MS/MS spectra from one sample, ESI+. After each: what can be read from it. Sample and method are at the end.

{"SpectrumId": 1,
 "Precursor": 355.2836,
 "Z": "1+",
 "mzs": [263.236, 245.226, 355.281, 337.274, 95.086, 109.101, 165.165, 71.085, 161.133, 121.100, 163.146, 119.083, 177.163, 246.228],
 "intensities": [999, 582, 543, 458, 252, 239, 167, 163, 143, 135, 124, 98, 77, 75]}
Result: C21H38O4, [M+H]+: MG 18:2 or an isomer (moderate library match). Double-bond position and branching are not determined. Retention time: 4.0 min.
Fragment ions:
355.281 = precursor
337.274 = C21H37O3+ (loss of H2O)
263.236 = C18H31O+ (loss of C3H8O3)
245.226 = C18H29+ (loss of C3H10O4)
177.163 = C13H21+ (loss of C8H18O4)
161.133 = C12H17+ (loss of C9H22O4)
121.100 = C9H13+
109.101 = C8H13+
95.086 = C7H11+

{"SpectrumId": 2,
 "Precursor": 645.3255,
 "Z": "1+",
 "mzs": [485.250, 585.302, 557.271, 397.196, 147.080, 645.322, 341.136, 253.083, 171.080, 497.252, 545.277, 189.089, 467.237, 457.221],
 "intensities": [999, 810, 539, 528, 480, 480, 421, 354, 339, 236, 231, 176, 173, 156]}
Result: C33H50NaO11+; most likely C33H50O11 as [M+Na]+. No structure assigned. Retention time: 4.6 min.
Candidates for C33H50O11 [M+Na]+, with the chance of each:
CC=C(C)C(=O)OC1C(C)=C2C(C1OC(=O)CCCCCCC)C(C)(OC(C)=O)CC(OC(=O)CCC)C1(O)CC(O)OC21 (in silico) (0.06)
CC=C(C)C(=O)OC1C(C)=C2C(C1OC(=O)CCCCCCC)C(C)(OC(C)=O)CC(OC(=O)CCC)C1(O)C(O)COC21 (in silico) (0.04)
none of these (0.90)
Fragment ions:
645.322 = precursor
585.302 = C31H46NaO9+ (loss of C2H4O2)
545.277 = C30H41O9+ (loss of C3H9NaO2)
497.252 = C27H38NaO7+ (loss of C6H12O4)
467.237 = C26H36NaO6+ (loss of C7H14O5)
397.196 = C22H30NaO5+
253.083 = C14H14NaO3+
189.089 = C10H14NaO2+
171.080 = C12H11O+
147.080 = C10H11O+

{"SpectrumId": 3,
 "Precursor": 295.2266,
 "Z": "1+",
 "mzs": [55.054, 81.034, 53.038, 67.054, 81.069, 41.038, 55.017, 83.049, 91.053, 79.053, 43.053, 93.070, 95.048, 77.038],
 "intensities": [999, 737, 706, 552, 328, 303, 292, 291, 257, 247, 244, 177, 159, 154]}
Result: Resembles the [M+H]+ spectrum of 10-Gingerol (CCCCCCCCCC(O)CC(=O)CCc1ccc(O)c(OC)c1, m/z 351.2530); the precursor differs by -C3H4O. Ion C18H31O3+, neutral C18H30O3. The scaffold is a hypothesis. Retention time: 3.2 min.
Fragment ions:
95.048 = C6H7O+
93.070 = C7H9+
91.053 = C7H7+
83.049 = C5H7O+
81.069 = C6H9+
81.034 = C5H5O+
79.053 = C6H7+
67.054 = C5H7+
55.054 = C4H7+
55.017 = C3H3O+
53.038 = C4H5+
41.038 = C3H5+

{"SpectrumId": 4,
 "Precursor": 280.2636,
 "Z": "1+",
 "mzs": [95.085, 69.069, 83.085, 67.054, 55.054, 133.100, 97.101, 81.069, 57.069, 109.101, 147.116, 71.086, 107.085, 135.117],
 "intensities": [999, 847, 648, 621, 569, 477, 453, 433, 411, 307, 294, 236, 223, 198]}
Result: Composition C18H34NO+; not identified further. Retention time: 3.8 min.
Fragment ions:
147.116 = C11H15+ (loss of C7H19NO)
135.117 = C10H15+ (loss of C8H19NO)
133.100 = C10H13+ (loss of C8H21NO)
109.101 = C8H13+ (loss of C10H21NO)
107.085 = C8H11+ (loss of C10H23NO)
97.101 = C7H13+ (loss of C11H21NO)
95.085 = C7H11+ (loss of C11H23NO)
83.085 = C6H11+ (loss of C12H23NO)
81.069 = C6H9+ (loss of C12H25NO)
71.086 = C5H11+
69.069 = C5H9+
67.054 = C5H7+
57.069 = C4H9+
55.054 = C4H7+

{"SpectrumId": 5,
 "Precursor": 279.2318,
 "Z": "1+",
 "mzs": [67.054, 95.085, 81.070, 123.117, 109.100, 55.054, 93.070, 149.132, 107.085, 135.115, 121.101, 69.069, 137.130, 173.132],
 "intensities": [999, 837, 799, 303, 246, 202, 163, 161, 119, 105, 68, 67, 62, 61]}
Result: Composition C18H31O2+; not identified further. Retention time: 2.9 min.
Fragment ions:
149.132 = C11H17+ (loss of C7H14O2)
123.117 = C9H15+ (loss of C9H16O2)
121.101 = C9H13+ (loss of C9H18O2)
109.100 = C8H13+ (loss of C10H18O2)
107.085 = C8H11+ (loss of C10H20O2)
95.085 = C7H11+ (loss of C11H20O2)
93.070 = C7H9+ (loss of C11H22O2)
81.070 = C6H9+ (loss of C12H22O2)
69.069 = C5H9+
67.054 = C5H7+
55.054 = C4H7+

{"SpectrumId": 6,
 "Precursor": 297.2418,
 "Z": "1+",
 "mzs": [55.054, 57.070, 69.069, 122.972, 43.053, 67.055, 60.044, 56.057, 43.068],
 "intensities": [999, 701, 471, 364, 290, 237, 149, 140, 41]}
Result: Composition C18H33O3+; not identified further. Retention time: 3.9 min.
Fragment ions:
67.055 = C5H7+
57.070 = C4H9+
55.054 = C4H7+
43.053 = C3H7+

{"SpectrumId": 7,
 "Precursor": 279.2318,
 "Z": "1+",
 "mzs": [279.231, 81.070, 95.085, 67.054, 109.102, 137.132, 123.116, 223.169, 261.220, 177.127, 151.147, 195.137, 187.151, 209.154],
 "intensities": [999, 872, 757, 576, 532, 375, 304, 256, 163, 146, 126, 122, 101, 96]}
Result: Composition C18H31O2+; not identified further. Retention time: 2.9 min.
Fragment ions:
279.231 = precursor
261.220 = C18H29O+ (loss of H2O)
223.169 = C14H23O2+ (loss of C4H8)
209.154 = C13H21O2+ (loss of C5H10)
195.137 = C12H19O2+ (loss of C6H12)
177.127 = C12H17O+ (loss of C6H14O)
151.147 = C11H19+ (loss of C7H12O2)
137.132 = C10H17+ (loss of C8H14O2)
123.116 = C9H15+ (loss of C9H16O2)
109.102 = C8H13+ (loss of C10H18O2)
95.085 = C7H11+ (loss of C11H20O2)
81.070 = C6H9+ (loss of C12H22O2)
67.054 = C5H7+

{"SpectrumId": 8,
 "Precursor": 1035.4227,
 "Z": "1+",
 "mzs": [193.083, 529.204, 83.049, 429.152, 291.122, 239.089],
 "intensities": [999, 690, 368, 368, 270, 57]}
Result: Composition C52H68NaO20+; not identified further. Retention time: 3.3 min.
Fragment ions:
291.122 = C16H19O5+
193.083 = C9H14NaO3+
83.049 = C5H7O+

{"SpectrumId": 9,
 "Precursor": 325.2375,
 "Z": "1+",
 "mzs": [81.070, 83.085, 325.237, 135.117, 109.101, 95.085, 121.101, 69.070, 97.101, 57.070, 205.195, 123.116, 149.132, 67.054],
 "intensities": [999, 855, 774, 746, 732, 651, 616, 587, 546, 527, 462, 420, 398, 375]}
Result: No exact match. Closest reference: MG 16:1 ([M+H-H2O]+ 311.2581), shifted by +13.9793 (+O -H2). That gives C19H33O4+. Suggests CH2 oxidized to a carbonyl. The scaffold is a hypothesis. Retention time: 3.8 min.
Fragment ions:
325.237 = precursor
149.132 = C11H17+ (loss of C8H16O4)
135.117 = C10H15+ (loss of C9H18O4)
123.116 = C9H15+
121.101 = C9H13+
109.101 = C8H13+
97.101 = C7H13+
95.085 = C7H11+
83.085 = C6H11+
81.070 = C6H9+
69.070 = C5H9+
67.054 = C5H7+
57.070 = C4H9+

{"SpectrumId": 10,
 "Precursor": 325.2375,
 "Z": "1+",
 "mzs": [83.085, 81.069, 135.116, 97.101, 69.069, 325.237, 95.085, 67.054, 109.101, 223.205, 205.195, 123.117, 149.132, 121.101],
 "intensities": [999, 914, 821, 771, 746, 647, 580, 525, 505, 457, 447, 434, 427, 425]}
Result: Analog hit: MG 16:1 | [M+H-H2O]+ | delta +13.9793 | +O -H2. Ion formula C19H33O4+. Probably CH2 oxidized to a carbonyl; the site is not known. The formula is firmer than the structure. Retention time: 3.7 min.
Fragment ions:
325.237 = precursor
149.132 = C11H17+ (loss of C8H16O4)
135.116 = C10H15+ (loss of C9H18O4)
123.117 = C9H15+
121.101 = C9H13+
109.101 = C8H13+
97.101 = C7H13+
95.085 = C7H11+
83.085 = C6H11+
81.069 = C6H9+
69.069 = C5H9+
67.054 = C5H7+

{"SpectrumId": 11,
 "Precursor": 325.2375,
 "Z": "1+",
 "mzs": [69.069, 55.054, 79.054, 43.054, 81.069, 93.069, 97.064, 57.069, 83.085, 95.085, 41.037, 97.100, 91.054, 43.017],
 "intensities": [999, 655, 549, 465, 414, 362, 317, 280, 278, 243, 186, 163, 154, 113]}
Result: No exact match. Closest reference: 10-Gingerol, CCCCCCCCCC(O)CC(=O)CCc1ccc(O)c(OC)c1 ([M+H]+ 351.2530), shifted by -26.0157 (-C2H2). So [M+H]+ of C19H32O4. The link is tentative. Retention time: 3.8 min.
Fragment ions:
97.100 = C7H13+
97.064 = C6H9O+
95.085 = C7H11+
93.069 = C7H9+
91.054 = C7H7+
83.085 = C6H11+
81.069 = C6H9+
79.054 = C6H7+
69.069 = C5H9+
57.069 = C4H9+
55.054 = C4H7+
43.054 = C3H7+

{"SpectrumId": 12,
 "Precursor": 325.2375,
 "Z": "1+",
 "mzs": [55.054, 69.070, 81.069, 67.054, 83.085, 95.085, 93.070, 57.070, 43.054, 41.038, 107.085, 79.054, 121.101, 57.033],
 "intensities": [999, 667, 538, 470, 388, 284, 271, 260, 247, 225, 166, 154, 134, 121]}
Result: Composition C19H33O4+; not identified further. Retention time: 3.8 min.
Fragment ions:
121.101 = C9H13+
107.085 = C8H11+
95.085 = C7H11+
93.070 = C7H9+
83.085 = C6H11+
81.069 = C6H9+
79.054 = C6H7+
69.070 = C5H9+
67.054 = C5H7+
57.070 = C4H9+
57.033 = C3H5O+
55.054 = C4H7+
43.054 = C3H7+
41.038 = C3H5+

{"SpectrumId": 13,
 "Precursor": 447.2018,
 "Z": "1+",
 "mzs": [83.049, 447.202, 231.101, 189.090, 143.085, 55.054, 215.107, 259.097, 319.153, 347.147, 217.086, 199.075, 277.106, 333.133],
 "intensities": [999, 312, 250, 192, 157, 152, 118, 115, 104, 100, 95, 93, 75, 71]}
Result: Best ion formula, uncertain: C24H31O8+. Retention time: 3.1 min.
Fragment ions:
447.202 = precursor
347.147 = C19H23O6+ (loss of C5H8O2)
333.133 = C18H21O6+ (loss of C6H10O2)
319.153 = C18H23O5+ (loss of C6H8O3)
277.106 = C15H17O5+ (loss of C9H14O3)
259.097 = C15H15O4+ (loss of C9H16O4)
231.101 = C14H15O3+
217.086 = C13H13O3+
215.107 = C14H15O2+
199.075 = C13H11O2+
189.090 = C12H13O2+
143.085 = C11H11+
83.049 = C5H7O+
55.054 = C4H7+

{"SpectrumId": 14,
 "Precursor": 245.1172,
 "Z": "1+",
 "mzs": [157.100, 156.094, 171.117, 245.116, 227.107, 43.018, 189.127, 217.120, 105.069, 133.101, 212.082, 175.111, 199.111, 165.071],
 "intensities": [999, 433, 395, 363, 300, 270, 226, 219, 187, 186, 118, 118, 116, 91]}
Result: Composition C15H17O3+; not identified further. Retention time: 3.0 min.
Fragment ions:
245.116 = precursor
227.107 = C15H15O2+ (loss of H2O)
212.082 = C14H12O2+•
199.111 = C14H15O+ (loss of CH2O2)
189.127 = C13H17O+ (loss of C2O2)
175.111 = C12H15O+ (loss of C3H2O2)
171.117 = C13H15+ (loss of C2H2O3)
157.100 = C12H13+ (loss of C3H4O3)
156.094 = C12H12+•
133.101 = C10H13+ (loss of C5H4O3)
105.069 = C8H9+ (loss of C7H8O3)
43.018 = C2H3O+

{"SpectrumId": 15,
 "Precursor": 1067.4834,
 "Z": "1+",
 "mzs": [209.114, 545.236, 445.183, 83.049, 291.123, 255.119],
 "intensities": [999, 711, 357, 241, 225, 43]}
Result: Composition C54H76NaO20+; not identified further. Retention time: 3.7 min.
Fragment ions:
291.123 = C16H19O5+
255.119 = C11H20NaO5+
209.114 = C10H18NaO3+
83.049 = C5H7O+

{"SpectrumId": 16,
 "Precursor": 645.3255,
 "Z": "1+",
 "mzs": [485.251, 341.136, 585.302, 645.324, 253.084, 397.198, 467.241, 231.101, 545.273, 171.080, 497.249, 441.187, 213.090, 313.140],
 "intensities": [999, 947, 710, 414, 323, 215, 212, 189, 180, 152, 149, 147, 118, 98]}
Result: C33H50NaO11+; most likely C33H50O11 as [M+Na]+. No structure assigned. Likely class: Carboxylic acids and derivatives. Retention time: 4.5 min.
Candidates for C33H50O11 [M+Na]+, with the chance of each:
CC=C(C)C(=O)OC1C(C)=C2C(C1OC(=O)CCCCCCC)C(C)(OC(C)=O)CC(OC(=O)CCC)C1(O)CC(O)OC21 (in silico) (0.06)
CC=C(C)C(=O)OC1C(C)=C2C(C1OC(=O)CCCCCCC)C(C)(OC(C)=O)CC(OC(=O)CCC)C1(O)C(O)COC21 (in silico) (0.04)
none of these (0.90)
Fragment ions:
645.324 = precursor
585.302 = C31H46NaO9+ (loss of C2H4O2)
497.249 = C27H38NaO7+ (loss of C6H12O4)
467.241 = C26H36NaO6+ (loss of C7H14O5)
441.187 = C23H30NaO7+
313.140 = C17H22NaO4+
231.101 = C14H15O3+
213.090 = C14H13O2+
171.080 = C12H11O+

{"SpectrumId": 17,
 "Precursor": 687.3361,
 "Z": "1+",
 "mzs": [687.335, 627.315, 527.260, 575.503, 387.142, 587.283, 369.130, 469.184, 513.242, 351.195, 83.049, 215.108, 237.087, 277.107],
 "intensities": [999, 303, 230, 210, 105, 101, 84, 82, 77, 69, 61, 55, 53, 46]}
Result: C35H52NaO12+; most likely C35H52O12 as [M+Na]+. No structure assigned. Retention time: 4.6 min.
Candidates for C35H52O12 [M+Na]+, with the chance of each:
CC=C(C)C(=O)OC1C(C)=C2C(C1OC(=O)CCCCCCC)C(C)(OC(C)=O)CC(OC(=O)C(C)CC)C1(O)C2OC(=O)C1(C)O (0.09)
CC=C(C)C(=O)OC1C(C)=C2C(C1OC(=O)CCCCC(C)CC)C(C)(OC(C)=O)CC(OC(=O)CCC)C1(O)C2OC(=O)C1(C)O (in silico) (0.08)
CC=C(C)C(=O)OC1C(C)=C2C(C1OC(=O)CCCC(C)CC)C(C)(OC(C)=O)CC(OC(=O)C(C)CC)C1(O)C2OC(=O)C1(C)O (0.05)
none of these (0.78)
Fragment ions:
687.335 = precursor
513.242 = C27H38NaO8+ (loss of C8H14O4)
469.184 = C24H30NaO8+
351.195 = C23H27O3+
277.107 = C15H17O5+
237.087 = C14H14NaO2+
215.108 = C14H15O2+
83.049 = C5H7O+

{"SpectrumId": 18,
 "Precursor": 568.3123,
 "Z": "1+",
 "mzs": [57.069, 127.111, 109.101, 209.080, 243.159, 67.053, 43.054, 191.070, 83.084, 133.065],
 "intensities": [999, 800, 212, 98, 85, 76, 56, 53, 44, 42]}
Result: C29H46NO10+; most likely C29H42O10 as [M+NH4]+. No structure assigned. Retention time: 4.5 min.
Candidates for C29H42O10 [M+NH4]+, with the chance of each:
Neohelmanthicin B, CC=C(C)C(=O)OC(c1cc(OC)c2c(c1)OCO2)C(C)OC(=O)C(C)(O)C(C)OC(=O)CCCCCCC (0.35)
none of these (0.65)
Fragment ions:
243.159 = C13H23O4+
209.080 = C11H13O4+
191.070 = C11H11O3+
133.065 = C9H9O+
127.111 = C8H15O+
109.101 = C8H13+
67.053 = C5H7+
57.069 = C4H9+
43.054 = C3H7+

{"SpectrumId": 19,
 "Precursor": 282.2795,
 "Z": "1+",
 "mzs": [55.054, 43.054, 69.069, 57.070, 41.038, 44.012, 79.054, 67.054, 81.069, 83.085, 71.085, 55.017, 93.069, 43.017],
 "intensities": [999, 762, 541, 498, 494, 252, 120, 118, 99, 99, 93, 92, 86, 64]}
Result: C18H36NO+; most likely C18H35NO as [M+H]+. No structure assigned. Retention time: 4.5 min.
Fragment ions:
93.069 = C7H9+ (loss of C11H27NO)
83.085 = C6H11+ (loss of C12H25NO)
81.069 = C6H9+
79.054 = C6H7+
71.085 = C5H11+
69.069 = C5H9+
67.054 = C5H7+
57.070 = C4H9+
55.054 = C4H7+
55.017 = C3H3O+
44.012 = CH2NO+
43.054 = C3H7+
43.017 = C2H3O+
41.038 = C3H5+

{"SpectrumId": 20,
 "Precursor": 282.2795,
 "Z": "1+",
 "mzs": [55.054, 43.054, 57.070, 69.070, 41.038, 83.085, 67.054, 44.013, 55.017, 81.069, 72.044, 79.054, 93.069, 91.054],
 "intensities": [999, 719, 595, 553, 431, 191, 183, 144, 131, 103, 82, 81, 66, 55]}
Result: C18H36NO+; most likely C18H35NO as [M+H]+. No structure assigned. Retention time: 4.4 min.
Fragment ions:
93.069 = C7H9+ (loss of C11H27NO)
91.054 = C7H7+ (loss of C11H29NO)
83.085 = C6H11+ (loss of C12H25NO)
81.069 = C6H9+
79.054 = C6H7+
72.044 = C3H6NO+
69.070 = C5H9+
67.054 = C5H7+
57.070 = C4H9+
55.054 = C4H7+
55.017 = C3H3O+
44.013 = CH2NO+
43.054 = C3H7+
41.038 = C3H5+

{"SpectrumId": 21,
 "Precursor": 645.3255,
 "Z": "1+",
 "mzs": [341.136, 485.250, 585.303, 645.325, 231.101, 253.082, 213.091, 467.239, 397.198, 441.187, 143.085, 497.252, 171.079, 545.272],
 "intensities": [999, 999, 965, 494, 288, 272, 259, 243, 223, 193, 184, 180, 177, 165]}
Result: C33H50NaO11+; most likely C33H50O11 as [M+Na]+. No structure assigned. Retention time: 4.5 min.
Candidates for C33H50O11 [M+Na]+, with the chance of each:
CC=C(C)C(=O)OC1C(C)=C2C(C1OC(=O)CCCCCCC)C(C)(OC(C)=O)CC(OC(=O)CCC)C1(O)CC(O)OC21 (in silico) (0.06)
CC=C(C)C(=O)OC1C(C)=C2C(C1OC(=O)CCCCCCC)C(C)(OC(C)=O)CC(OC(=O)CCC)C1(O)C(O)COC21 (in silico) (0.04)
none of these (0.90)
Fragment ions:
645.325 = precursor
585.303 = C31H46NaO9+ (loss of C2H4O2)
497.252 = C27H38NaO7+ (loss of C6H12O4)
467.239 = C26H36NaO6+ (loss of C7H14O5)
441.187 = C23H30NaO7+
253.082 = C14H14NaO3+
231.101 = C14H15O3+
213.091 = C14H13O2+
171.079 = C12H11O+
143.085 = C11H11+

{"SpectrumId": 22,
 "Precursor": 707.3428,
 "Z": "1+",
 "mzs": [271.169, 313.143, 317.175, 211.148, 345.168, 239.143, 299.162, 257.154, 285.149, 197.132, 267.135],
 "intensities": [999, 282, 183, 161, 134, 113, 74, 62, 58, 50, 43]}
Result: No confident match or formula. Retention time: 3.6 min.

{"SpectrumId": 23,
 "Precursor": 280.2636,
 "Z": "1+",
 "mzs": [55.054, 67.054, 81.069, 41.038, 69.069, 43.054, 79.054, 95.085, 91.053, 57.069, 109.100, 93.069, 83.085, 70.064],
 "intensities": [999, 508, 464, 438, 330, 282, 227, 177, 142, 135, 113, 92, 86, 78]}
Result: Composition C18H34NO+; not identified further. Retention time: 3.8 min.
Fragment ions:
109.100 = C8H13+ (loss of C10H21NO)
95.085 = C7H11+ (loss of C11H23NO)
93.069 = C7H9+ (loss of C11H25NO)
91.053 = C7H7+ (loss of C11H27NO)
83.085 = C6H11+ (loss of C12H23NO)
81.069 = C6H9+ (loss of C12H25NO)
79.054 = C6H7+
70.064 = C4H8N+
69.069 = C5H9+
67.054 = C5H7+
57.069 = C4H9+
55.054 = C4H7+
43.054 = C3H7+
41.038 = C3H5+

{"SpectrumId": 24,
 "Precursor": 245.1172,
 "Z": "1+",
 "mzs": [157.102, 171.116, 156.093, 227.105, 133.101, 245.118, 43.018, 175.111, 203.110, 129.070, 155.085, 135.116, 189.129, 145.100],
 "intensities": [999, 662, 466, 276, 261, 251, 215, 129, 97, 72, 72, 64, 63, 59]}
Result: Composition C15H17O3+; not identified further. Retention time: 3.9 min.
Fragment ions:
245.118 = precursor
227.105 = C15H15O2+ (loss of H2O)
175.111 = C12H15O+ (loss of C3H2O2)
171.116 = C13H15+ (loss of C2H2O3)
157.102 = C12H13+ (loss of C3H4O3)
156.093 = C12H12+•
155.085 = C12H11+ (loss of C3H6O3)
133.101 = C10H13+ (loss of C5H4O3)
129.070 = C10H9+ (loss of C5H8O3)
43.018 = C2H3O+

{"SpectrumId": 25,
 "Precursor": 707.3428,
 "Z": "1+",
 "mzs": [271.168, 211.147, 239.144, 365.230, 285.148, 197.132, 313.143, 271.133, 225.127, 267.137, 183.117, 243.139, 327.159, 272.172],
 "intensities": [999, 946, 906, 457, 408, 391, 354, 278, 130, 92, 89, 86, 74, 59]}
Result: Unknown. Retention time: 3.7 min.

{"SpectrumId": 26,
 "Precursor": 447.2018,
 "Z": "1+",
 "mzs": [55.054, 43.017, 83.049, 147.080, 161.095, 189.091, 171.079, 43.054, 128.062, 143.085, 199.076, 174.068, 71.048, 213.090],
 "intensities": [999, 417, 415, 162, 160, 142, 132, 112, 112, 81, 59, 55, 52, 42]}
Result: C24H31O8+; most likely C24H30O8 as [M+H]+. No structure assigned. Retention time: 3.1 min.
Fragment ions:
213.090 = C14H13O2+
199.076 = C13H11O2+
189.091 = C12H13O2+
171.079 = C12H11O+
161.095 = C11H13O+
147.080 = C10H11O+
143.085 = C11H11+
128.062 = C10H8+•
83.049 = C5H7O+
71.048 = C4H7O+
55.054 = C4H7+
43.054 = C3H7+
43.017 = C2H3O+

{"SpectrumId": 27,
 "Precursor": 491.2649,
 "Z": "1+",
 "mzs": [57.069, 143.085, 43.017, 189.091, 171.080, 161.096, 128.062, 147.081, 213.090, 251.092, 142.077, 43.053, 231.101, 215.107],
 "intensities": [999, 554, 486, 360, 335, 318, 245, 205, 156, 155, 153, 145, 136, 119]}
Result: Composition C27H39O8+; not identified further. Retention time: 4.2 min.
Fragment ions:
251.092 = C13H15O5+
231.101 = C14H15O3+
215.107 = C14H15O2+
213.090 = C14H13O2+
189.091 = C12H13O2+
171.080 = C12H11O+
161.096 = C11H13O+
147.081 = C10H11O+
143.085 = C11H11+
142.077 = C11H10+•
128.062 = C10H8+•
57.069 = C4H9+
43.053 = C3H7+
43.017 = C2H3O+

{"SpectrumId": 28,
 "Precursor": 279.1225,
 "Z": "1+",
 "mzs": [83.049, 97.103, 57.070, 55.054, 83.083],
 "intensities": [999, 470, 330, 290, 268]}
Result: C15H19O5+; most likely C15H18O5 as [M+H]+. No structure assigned. Retention time: 4.7 min.
Fragment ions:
83.049 = C5H7O+ (loss of C10H12O4)
57.070 = C4H9+
55.054 = C4H7+

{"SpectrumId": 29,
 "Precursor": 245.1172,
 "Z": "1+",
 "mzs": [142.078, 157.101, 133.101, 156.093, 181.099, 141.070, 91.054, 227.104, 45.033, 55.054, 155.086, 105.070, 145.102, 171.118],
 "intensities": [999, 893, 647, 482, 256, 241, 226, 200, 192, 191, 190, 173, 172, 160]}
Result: Composition C15H17O3+; not identified further. Retention time: 3.0 min.
Fragment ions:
157.101 = C12H13+ (loss of C3H4O3)
156.093 = C12H12+•
142.078 = C11H10+•
141.070 = C11H9+ (loss of C4H8O3)
133.101 = C10H13+ (loss of C5H4O3)
105.070 = C8H9+ (loss of C7H8O3)
91.054 = C7H7+ (loss of C8H10O3)
55.054 = C4H7+ (loss of C11H10O3)
45.033 = C2H5O+

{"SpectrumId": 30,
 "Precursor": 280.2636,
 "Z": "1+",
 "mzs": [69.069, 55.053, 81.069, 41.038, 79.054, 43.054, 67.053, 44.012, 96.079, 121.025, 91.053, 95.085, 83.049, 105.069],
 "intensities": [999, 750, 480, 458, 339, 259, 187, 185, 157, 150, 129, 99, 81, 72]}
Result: Composition C18H34NO+; not identified further. Retention time: 3.9 min.
Fragment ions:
105.069 = C8H9+ (loss of C10H25NO)
95.085 = C7H11+ (loss of C11H23NO)
83.049 = C5H7O+ (loss of C13H27N)
81.069 = C6H9+ (loss of C12H25NO)
79.054 = C6H7+
69.069 = C5H9+
55.053 = C4H7+
44.012 = CH2NO+
43.054 = C3H7+
41.038 = C3H5+

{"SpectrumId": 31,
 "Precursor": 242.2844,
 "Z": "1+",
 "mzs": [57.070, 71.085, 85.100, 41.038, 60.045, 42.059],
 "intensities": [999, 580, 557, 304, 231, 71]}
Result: Composition C16H36N+; not identified further. Likely class: Organonitrogen compounds. Retention time: 5.0 min.
Fragment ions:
85.100 = C6H13+ (loss of C10H23N)
71.085 = C5H11+ (loss of C11H25N)
57.070 = C4H9+ (loss of C12H27N)
41.038 = C3H5+

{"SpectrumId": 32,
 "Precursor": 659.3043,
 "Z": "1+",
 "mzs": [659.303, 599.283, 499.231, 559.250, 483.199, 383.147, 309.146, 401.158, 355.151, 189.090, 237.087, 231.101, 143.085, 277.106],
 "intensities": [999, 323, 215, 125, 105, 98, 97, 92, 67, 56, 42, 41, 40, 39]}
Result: C33H48NaO12+; most likely C33H48O12 as [M+Na]+. No structure assigned. Likely class: Carboxylic acids and derivatives. Retention time: 3.8 min.
Candidates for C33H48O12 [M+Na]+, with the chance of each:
CC=C(C)C(=O)OC1C(C)=C2C(C1OC(=O)CCCCCCC)C(C)(OC(C)=O)CC(OC(=O)CC)C1(O)C2OC(=O)C1(C)O (0.07)
CC=C(C)C(=O)OC1C(C)=C2C(C1OC(=O)CCCCC)C(C)(OC(C)=O)CC(OC(=O)C(C)CC)C1(O)C2OC(=O)C1(C)O (in silico) (0.07)
CC=C(C)C(=O)OC1C(C)=C2C(C1OC(=O)CCCCC)C(C)(OC(C)=O)CC(OC(=O)CCC)C1(O)C2OC2OCOC21C (0.04)
none of these (0.82)
Fragment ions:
659.303 = precursor
483.199 = C25H32NaO8+ (loss of C8H16O4)
277.106 = C15H17O5+
237.087 = C14H14NaO2+
231.101 = C14H15O3+
189.090 = C12H13O2+
143.085 = C11H11+

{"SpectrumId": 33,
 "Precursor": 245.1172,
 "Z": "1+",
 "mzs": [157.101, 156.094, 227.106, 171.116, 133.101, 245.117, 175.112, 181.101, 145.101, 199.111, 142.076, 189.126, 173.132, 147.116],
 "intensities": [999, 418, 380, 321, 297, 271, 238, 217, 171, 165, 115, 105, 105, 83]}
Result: Composition C15H17O3+; not identified further. Retention time: 3.0 min.
Fragment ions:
245.117 = precursor
227.106 = C15H15O2+ (loss of H2O)
199.111 = C14H15O+ (loss of CH2O2)
189.126 = C13H17O+ (loss of C2O2)
181.101 = C14H13+ (loss of CH2O2 + H2O)
175.112 = C12H15O+ (loss of C3H2O2)
173.132 = C13H17+ (loss of C2O3)
171.116 = C13H15+ (loss of C2H2O3)
157.101 = C12H13+ (loss of C3H4O3)
156.094 = C12H12+•
147.116 = C11H15+ (loss of C4H2O3)
145.101 = C11H13+ (loss of C4H4O3)
133.101 = C10H13+ (loss of C5H4O3)

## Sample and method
Source: Thapsia garganica
Preparation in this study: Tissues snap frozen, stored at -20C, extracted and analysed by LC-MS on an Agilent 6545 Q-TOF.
Data set: Thapsia Chemical Defense
